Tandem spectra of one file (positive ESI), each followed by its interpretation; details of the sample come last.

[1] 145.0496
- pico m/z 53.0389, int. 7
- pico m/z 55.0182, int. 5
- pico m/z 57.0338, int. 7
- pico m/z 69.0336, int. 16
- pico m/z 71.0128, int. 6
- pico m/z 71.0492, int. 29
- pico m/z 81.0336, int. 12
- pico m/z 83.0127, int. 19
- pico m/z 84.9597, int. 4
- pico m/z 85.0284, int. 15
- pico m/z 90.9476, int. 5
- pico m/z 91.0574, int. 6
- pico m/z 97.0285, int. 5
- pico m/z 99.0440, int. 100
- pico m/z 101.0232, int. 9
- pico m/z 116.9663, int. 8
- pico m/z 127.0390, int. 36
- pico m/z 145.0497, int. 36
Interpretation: Level 3: related to the [M+H-H2O]+ ion of Monomethyl glutaric acid, COC(=O)CCCC(=O)O, with +O (+15.9949 Da). Ion formula C6H9O4+. The link is tentative. tR 114 s.
Peak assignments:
  53.0389 C4H5+ loss of C2H4O4
  55.0182 C3H3O+ loss of C3H6O3
  57.0338 C3H5O+ loss of C3H4O3
  69.0336 C4H5O+ loss of C2H4O3
  71.0128 C3H3O2+ loss of C3H6O2
  71.0492 C4H7O+ loss of C2H2O3
  81.0336 C5H5O+ loss of CH2O2 + H2O
  85.0284 C4H5O2+ loss of C2H4O2
  97.0285 C5H5O2+ loss of CH4O2
  99.0440 C5H7O2+ loss of CH2O2
  101.0232 C4H5O3+ loss of C2H4O
  127.0390 C6H7O3+ loss of H2O
  145.0497 C6H9O4+ precursor

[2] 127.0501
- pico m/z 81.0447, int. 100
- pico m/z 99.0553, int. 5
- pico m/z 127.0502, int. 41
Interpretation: Ion C5H7N2O2+, likely [M+H]+ of C5H6N2O2; structure open. Estimated probability 1.00. tR 112 s.
Peak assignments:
  81.0447 C4H5N2+ loss of CH2O2
  99.0553 C4H7N2O+ loss of CO
  127.0502 C5H7N2O2+ precursor
Chance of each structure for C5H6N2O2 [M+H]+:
  4-imidazoleacetic acid, O=C(O)Cc1cnc[nH]1 0.38
  4,5-dihydropyrimidine-4-carboxylic acid, O=C(O)C1CC=NC=N1 0.07
  not listed 0.55

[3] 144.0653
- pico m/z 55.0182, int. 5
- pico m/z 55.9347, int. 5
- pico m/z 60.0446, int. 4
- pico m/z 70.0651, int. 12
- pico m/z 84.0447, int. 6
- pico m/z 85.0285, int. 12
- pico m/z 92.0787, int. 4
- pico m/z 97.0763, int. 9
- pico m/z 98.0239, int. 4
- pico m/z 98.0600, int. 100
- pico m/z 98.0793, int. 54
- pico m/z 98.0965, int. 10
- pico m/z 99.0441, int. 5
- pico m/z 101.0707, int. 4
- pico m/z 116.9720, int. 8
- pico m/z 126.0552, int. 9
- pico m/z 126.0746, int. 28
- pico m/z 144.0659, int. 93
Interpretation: Composition C6H10NO3+; not identified further. Likely class: Carboxylic acids and derivatives. Estimated probability 1.00. tR 114 s.
Peak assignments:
  55.0182 C3H3O+ loss of C3H7NO2
  60.0446 C2H6NO+ loss of C4H4O2
  70.0651 C4H8N+ loss of C2H2O3
  84.0447 C4H6NO+ loss of C2H4O2
  85.0285 C4H5O2+ loss of C2H5NO
  98.0600 C5H8NO+ loss of CH2O2
  99.0441 C5H7O2+ loss of CH3NO
  126.0552 C6H8NO2+ loss of H2O
  144.0659 C6H10NO3+ precursor

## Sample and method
Organism or sample type: Homo sapiens
Method: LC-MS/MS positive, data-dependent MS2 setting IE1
Material: serum
Study: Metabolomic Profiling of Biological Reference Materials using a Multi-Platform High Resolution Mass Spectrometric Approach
Tags: Metabolomics, Biofluid
